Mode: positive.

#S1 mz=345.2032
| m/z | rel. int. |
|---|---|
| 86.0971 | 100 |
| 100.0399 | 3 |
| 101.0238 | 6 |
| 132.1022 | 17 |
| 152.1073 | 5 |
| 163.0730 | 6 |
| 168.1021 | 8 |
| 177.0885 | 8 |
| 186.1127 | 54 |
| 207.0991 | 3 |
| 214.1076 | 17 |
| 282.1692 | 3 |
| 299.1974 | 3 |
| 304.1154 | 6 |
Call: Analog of 2-(3-carboxypropanoylamino)-3-methylpentanoic acid (CCC(C)C(NC(=O)CCC(=O)O)C(=O)O); mass difference +113.0841, +C6H11NO. Ion C16H29N2O6+, neutral C16H28N2O6. The link is tentative. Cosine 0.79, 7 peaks. RT = 4.5 min.
Assigned peaks: 86.0971 C5H12N+ | 100.0399 C4H6NO2+ | 101.0238 C4H5O3+ | 132.1022 C6H14NO2+ | 168.1021 C9H14NO2+ | 186.1127 C9H16NO3+ | 214.1076 C10H16NO4+ | 299.1974 C15H27N2O4+ (loss of CH2O2)

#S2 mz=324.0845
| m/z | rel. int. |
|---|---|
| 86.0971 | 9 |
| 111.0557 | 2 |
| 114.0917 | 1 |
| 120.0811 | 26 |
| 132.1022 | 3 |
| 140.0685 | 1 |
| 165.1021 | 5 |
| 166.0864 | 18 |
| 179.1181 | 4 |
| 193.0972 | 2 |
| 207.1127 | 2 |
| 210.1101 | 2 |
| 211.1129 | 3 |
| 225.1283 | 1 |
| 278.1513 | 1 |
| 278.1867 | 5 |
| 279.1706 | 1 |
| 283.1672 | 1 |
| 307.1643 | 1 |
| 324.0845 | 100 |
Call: Composition C16H15NNaO5+; not identified further. Another ion of the same compound would help confirm this. Confidence 0.92. RT = 4.5 min.
Assigned peaks: 120.0811 C8H10N+ | 166.0864 C9H12NO2+ | 211.1129 C15H15O+ | 324.0845 C16H15NNaO5+ precursor

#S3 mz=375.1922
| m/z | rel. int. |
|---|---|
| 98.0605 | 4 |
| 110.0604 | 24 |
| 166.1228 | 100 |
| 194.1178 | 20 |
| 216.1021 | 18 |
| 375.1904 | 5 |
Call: Likely formula C20H26N2O5 ([M+H]+, ion C20H27N2O5+). Confidence 0.88. RT = 4.7 min.
Assigned peaks: 98.0605 C5H8NO+ | 110.0604 C6H8NO+ | 166.1228 C10H16NO+ | 194.1178 C11H16NO2+ | 216.1021 C13H14NO2+ | 375.1904 C20H27N2O5+ precursor

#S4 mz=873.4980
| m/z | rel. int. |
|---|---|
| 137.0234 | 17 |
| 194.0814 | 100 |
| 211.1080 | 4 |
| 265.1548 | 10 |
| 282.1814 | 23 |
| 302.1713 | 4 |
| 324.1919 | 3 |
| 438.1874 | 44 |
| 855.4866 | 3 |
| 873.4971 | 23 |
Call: Unassigned. RT = 4.7 min

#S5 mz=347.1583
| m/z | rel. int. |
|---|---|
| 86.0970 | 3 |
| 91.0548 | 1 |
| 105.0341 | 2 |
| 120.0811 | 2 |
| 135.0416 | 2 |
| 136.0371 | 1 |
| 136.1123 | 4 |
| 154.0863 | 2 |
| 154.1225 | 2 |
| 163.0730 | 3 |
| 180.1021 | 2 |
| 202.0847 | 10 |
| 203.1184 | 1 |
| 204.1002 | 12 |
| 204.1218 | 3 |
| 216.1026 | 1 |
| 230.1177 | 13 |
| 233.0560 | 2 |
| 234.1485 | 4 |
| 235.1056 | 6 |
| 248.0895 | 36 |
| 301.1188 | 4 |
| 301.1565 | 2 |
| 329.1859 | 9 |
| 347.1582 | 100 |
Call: Likely formula C16H24N2O5 ([M+Na]+, ion C16H24N2NaO5+). Class: Carboxylic acids and derivatives. Another ion of the same compound would help confirm this. Confidence 0.92. RT = 4.8 min.
Assigned peaks: 86.0970 C5H12N+ | 105.0341 C7H5O+ | 120.0811 C8H10N+ | 135.0416 C6H8NaO2+ | 136.0371 C5H7NNaO2+ | 136.1123 C9H14N+ | 154.0863 C8H12NO2+ | 154.1225 C9H16NO+ | 163.0730 C8H12NaO2+ | 180.1021 C10H14NO2+ | 202.0847 C10H13NNaO2+ | 203.1184 C12H15N2O+ | 204.1002 C10H15NNaO2+ | 230.1177 C14H16NO2+ | 234.1485 C14H20NO2+ | 235.1056 C10H16N2NaO3+ | 248.0895 C11H15NNaO4+ (loss of C5H9NO) | 347.1582 C16H24N2NaO5+ precursor

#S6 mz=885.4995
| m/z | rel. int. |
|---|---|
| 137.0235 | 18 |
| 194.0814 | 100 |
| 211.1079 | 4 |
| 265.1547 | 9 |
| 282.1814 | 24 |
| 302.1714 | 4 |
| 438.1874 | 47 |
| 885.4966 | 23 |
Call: Not annotated. RT = 4.8 min

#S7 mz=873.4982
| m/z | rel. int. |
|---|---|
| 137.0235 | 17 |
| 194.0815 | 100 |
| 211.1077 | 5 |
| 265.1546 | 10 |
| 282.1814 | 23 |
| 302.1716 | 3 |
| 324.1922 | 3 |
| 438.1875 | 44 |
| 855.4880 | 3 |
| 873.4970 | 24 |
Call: Unknown. RT = 4.8 min

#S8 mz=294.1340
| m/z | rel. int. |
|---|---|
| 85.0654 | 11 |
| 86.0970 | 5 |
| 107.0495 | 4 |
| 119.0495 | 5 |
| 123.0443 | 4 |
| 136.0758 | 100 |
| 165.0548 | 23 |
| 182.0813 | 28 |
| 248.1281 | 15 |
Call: Likely formula C15H19NO5 ([M+H]+, ion C15H20NO5+). Confidence 0.97. RT = 4.9 min.
Assigned peaks: 85.0654 C5H9O+ | 86.0970 C5H12N+ | 119.0495 C8H7O+ | 136.0758 C8H10NO+ | 165.0548 C9H9O3+ | 182.0813 C9H12NO3+ | 248.1281 C14H18NO3+ (loss of CH2O2)

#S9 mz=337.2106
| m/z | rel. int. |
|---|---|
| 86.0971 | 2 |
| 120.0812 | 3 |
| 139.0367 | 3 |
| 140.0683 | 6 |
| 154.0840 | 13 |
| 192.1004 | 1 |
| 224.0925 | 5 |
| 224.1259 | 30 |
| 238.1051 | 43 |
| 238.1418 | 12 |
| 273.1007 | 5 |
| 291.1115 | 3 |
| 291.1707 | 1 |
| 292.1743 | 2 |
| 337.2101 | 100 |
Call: Likely formula C16H30N2O4 ([M+Na]+, ion C16H30N2NaO4+). Confidence 0.97. RT = 5.0 min.
Assigned peaks: 120.0812 C8H10N+ | 139.0367 C5H8NaO3+ | 140.0683 C5H11NNaO2+ | 154.0840 C6H13NNaO2+ | 224.1259 C10H19NNaO3+ | 238.1051 C10H17NNaO4+ (loss of C6H13N) | 238.1418 C11H21NNaO3+ (loss of C5H9NO) | 337.2101 C16H30N2NaO4+ precursor

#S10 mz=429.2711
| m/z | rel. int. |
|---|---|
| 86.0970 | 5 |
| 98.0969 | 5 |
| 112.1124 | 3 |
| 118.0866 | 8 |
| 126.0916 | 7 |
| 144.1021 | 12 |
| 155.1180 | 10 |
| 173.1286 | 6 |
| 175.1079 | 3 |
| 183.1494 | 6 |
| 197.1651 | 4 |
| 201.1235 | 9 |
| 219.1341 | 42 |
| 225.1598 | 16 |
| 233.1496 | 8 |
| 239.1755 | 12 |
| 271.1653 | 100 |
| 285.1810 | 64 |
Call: C20H37N4O6+ fits the precursor and fragments; [M+H]+ of C20H36N4O6. Structure not assigned. RT = 5.3 min.
Assigned peaks: 86.0970 C5H12N+ | 98.0969 C6H12N+ | 118.0866 C5H12NO2+ | 126.0916 C7H12NO+ | 144.1021 C7H14NO2+ | 155.1180 C8H15N2O+ | 173.1286 C8H17N2O2+ | 183.1494 C10H19N2O+ | 201.1235 C9H17N2O3+ | 219.1341 C9H19N2O4+ | 225.1598 C12H21N2O2+ | 233.1496 C10H21N2O4+ | 239.1755 C13H23N2O2+ | 271.1653 C13H23N2O4+ | 285.1810 C14H25N2O4+

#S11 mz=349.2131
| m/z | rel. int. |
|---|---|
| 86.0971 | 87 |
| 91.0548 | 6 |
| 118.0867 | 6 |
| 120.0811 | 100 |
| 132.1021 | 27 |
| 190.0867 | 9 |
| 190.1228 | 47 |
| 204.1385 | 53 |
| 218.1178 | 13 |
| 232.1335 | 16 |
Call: Likely formula C19H28N2O4 ([M+H]+, ion C19H29N2O4+). Class: Carboxylic acids and derivatives. Confidence 1.00. RT = 5.3 min.
Assigned peaks: 86.0971 C5H12N+ | 91.0548 C7H7+ | 118.0867 C5H12NO2+ | 120.0811 C8H10N+ | 132.1021 C6H14NO2+ | 190.0867 C11H12NO2+ | 190.1228 C12H16NO+ | 204.1385 C13H18NO+ | 218.1178 C13H16NO2+ | 232.1335 C14H18NO2+

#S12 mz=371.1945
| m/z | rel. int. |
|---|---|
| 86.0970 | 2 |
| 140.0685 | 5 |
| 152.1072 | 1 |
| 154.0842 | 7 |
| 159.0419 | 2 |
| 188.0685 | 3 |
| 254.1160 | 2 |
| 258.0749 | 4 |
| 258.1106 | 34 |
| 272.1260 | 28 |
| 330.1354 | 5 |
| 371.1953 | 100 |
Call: Likely formula C19H28N2O4 ([M+Na]+, ion C19H28N2NaO4+). Another ion of the same compound would help confirm this. Confidence 0.93. RT = 5.3 min.
Assigned peaks: 86.0970 C5H12N+ | 140.0685 C5H11NNaO2+ | 154.0842 C6H13NNaO2+ | 159.0419 C8H8NaO2+ | 188.0685 C9H11NNaO2+ | 254.1160 C14H17NNaO2+ | 258.0749 C12H13NNaO4+ | 258.1106 C13H17NNaO3+ | 272.1260 C14H19NNaO3+ (loss of C5H9NO) | 371.1953 C19H28N2NaO4+ precursor

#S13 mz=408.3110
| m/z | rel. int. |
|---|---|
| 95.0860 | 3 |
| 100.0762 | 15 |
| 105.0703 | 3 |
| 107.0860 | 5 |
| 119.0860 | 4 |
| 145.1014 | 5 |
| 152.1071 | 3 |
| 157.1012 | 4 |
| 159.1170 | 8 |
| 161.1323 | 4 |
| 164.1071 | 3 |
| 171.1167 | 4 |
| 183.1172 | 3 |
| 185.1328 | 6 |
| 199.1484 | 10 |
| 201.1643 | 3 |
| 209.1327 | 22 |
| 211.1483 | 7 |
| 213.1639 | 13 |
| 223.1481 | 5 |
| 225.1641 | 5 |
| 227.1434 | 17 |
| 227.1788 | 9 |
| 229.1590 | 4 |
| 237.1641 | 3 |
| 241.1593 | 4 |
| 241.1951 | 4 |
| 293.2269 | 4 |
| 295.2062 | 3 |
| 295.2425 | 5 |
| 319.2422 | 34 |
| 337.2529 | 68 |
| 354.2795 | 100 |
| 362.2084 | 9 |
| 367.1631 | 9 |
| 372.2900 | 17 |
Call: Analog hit: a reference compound | CC(CCC(=O)OCCN)C1CCC2C3C(O)CC4CC(O)CCC4(C)C3CC(O)C12C | [M+H]+ | delta -44.0262 | -C2H4O. Ion C24H42NO4+, neutral C24H41NO4. Treat the relationship as a lead only. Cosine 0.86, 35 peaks. RT = 5.4 min.
Assigned peaks: 95.0860 C7H11+ | 100.0762 C5H10NO+ | 105.0703 C8H9+ | 107.0860 C8H11+ | 119.0860 C9H11+ | 152.1071 C9H14NO+ | 157.1012 C12H13+ | 159.1170 C12H15+ | 161.1323 C12H17+ | 171.1167 C13H15+ | 183.1172 C14H15+ | 185.1328 C14H17+ | 199.1484 C15H19+ | 201.1643 C15H21+ | 209.1327 C16H17+ | 211.1483 C16H19+ | 213.1639 C16H21+ | 223.1481 C17H19+ | 293.2269 C22H29+ | 295.2425 C22H31+ | 319.2422 C24H31+ (loss of H11NO4) | 337.2529 C24H33O+ (loss of H9NO3) | 354.2795 C24H36NO+ (loss of 3 H2O) | 372.2900 C24H38NO2+ (loss of 2 H2O)

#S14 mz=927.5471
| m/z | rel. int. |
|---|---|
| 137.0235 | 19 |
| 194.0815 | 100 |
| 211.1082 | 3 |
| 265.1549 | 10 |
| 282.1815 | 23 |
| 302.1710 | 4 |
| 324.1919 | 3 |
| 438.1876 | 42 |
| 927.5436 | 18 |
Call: Not annotated. RT = 5.4 min

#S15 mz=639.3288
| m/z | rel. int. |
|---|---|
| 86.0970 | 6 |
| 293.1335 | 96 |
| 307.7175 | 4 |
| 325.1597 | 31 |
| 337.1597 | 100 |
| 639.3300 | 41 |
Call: No annotation. RT = 5.6 min

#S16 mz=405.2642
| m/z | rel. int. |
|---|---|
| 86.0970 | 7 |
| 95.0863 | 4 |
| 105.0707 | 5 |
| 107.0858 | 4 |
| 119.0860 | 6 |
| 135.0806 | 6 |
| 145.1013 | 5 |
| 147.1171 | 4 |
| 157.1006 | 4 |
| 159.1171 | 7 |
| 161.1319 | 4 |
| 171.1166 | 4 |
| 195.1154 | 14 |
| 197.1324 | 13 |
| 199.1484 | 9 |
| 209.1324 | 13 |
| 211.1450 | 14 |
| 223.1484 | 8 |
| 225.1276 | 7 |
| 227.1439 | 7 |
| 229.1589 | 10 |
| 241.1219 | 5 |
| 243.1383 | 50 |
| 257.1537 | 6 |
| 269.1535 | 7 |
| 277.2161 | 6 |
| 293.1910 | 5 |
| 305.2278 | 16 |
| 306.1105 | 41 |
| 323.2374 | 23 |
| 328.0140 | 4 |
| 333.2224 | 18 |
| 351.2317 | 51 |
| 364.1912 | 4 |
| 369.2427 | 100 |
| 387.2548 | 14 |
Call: Likely formula C24H36O5 ([M+H]+, ion C24H37O5+). Confidence 0.91. RT = 5.6 min.
Structure candidates, most likely first: 7beta-hydroxy-3,12-dioxo-5beta-cholan-24-oate, CC(CCC(=O)O)C1CCC2C3C(O)CC4CC(=O)CCC4(C)C3CC(=O)C12C as [M+H]+: 0.17 | 3alpha,12alpha-Dihydroxy-6-oxo-5beta-chol-7-en-24-oic Acid, CC(CCC(=O)O)C1CCC2C3=CC(=O)C4CC(O)CCC4(C)C3CC(O)C21C as [M+H]+: 0.11 | CC(CCC(=O)O)C1CCC2C3C(O)CC4CC(O)CCC4(C)C3C(=O)C(O)C12C as [M+H-H2O]+: 0.04 | CC12CCC(O)CC1CC(=O)C1(C)C2CC(=O)C2(C)C(CCCC(=O)O)CCC21 as [M+H]+: 0.03 | not listed: 0.65
Assigned peaks: 95.0863 C7H11+ | 105.0707 C8H9+ | 107.0858 C8H11+ | 119.0860 C9H11+ | 135.0806 C9H11O+ | 145.1013 C11H13+ | 147.1171 C11H15+ | 157.1006 C12H13+ | 159.1171 C12H15+ | 161.1319 C12H17+ | 197.1324 C15H17+ | 199.1484 C15H19+ | 209.1324 C16H17+ | 227.1439 C16H19O+ | 229.1589 C16H21O+ | 243.1383 C16H19O2+ | 257.1537 C17H21O2+ | 277.2161 C18H29O2+ | 293.1910 C21H25O+ | 305.2278 C23H29+ | 323.2374 C23H31O+ (loss of CH6O4) | 333.2224 C24H29O+ (loss of H8O4) | 351.2317 C24H31O2+ (loss of 3 H2O) | 369.2427 C24H33O3+ (loss of 2 H2O) | 387.2548 C24H35O4+ (loss of H2O)

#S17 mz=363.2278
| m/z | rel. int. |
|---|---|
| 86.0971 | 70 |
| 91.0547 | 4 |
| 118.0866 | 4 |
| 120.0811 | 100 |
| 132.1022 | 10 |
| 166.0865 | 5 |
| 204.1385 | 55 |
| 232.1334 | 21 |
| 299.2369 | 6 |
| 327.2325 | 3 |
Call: Likely formula C20H30N2O4 ([M+H]+, ion C20H31N2O4+). Confidence 1.00. RT = 5.7 min.
Assigned peaks: 86.0971 C5H12N+ | 118.0866 C5H12NO2+ | 120.0811 C8H10N+ | 132.1022 C6H14NO2+ | 166.0865 C9H12NO2+ | 204.1385 C13H18NO+ | 232.1334 C14H18NO2+

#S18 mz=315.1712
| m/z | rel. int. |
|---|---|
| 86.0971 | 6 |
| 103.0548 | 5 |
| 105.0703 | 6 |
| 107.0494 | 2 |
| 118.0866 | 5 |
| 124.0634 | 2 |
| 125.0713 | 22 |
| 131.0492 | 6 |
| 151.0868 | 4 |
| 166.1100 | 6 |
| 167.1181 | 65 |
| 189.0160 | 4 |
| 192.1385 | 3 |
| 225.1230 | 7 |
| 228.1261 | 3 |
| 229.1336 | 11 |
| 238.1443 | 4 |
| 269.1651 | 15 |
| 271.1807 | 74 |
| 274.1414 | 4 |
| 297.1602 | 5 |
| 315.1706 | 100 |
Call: Likely formula C18H22N2O3 ([M+H]+, ion C18H23N2O3+). Confidence 0.76. RT = 5.7 min.
Assigned peaks: 86.0971 C5H12N+ | 103.0548 C8H7+ | 105.0703 C8H9+ | 118.0866 C5H12NO2+ | 125.0713 C6H9N2O+ | 131.0492 C9H7O+ | 151.0868 C8H11N2O+ | 167.1181 C9H15N2O+ | 192.1385 C12H18NO+ | 225.1230 C11H17N2O3+ (loss of C7H6) | 229.1336 C14H17N2O+ (loss of C4H6O2) | 238.1443 C13H20NO3+ (loss of C5H3N) | 269.1651 C17H21N2O+ (loss of CH2O2) | 271.1807 C17H23N2O+ (loss of CO2) | 297.1602 C18H21N2O2+ (loss of H2O) | 315.1706 C18H23N2O3+ precursor

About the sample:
Sample origin: Alteromonas
Acquired on: Q Exactive
Preparation in this study: Culture extracts, PPL solid-phase extraction, with or without acidification to pH 2; Q Exactive DDA-MS/MS, native ESI with or without post-column iron addition.
Sample: genotype: wild type; extract: PPL SPE, not acidified; medium: iron-free medium
Dataset: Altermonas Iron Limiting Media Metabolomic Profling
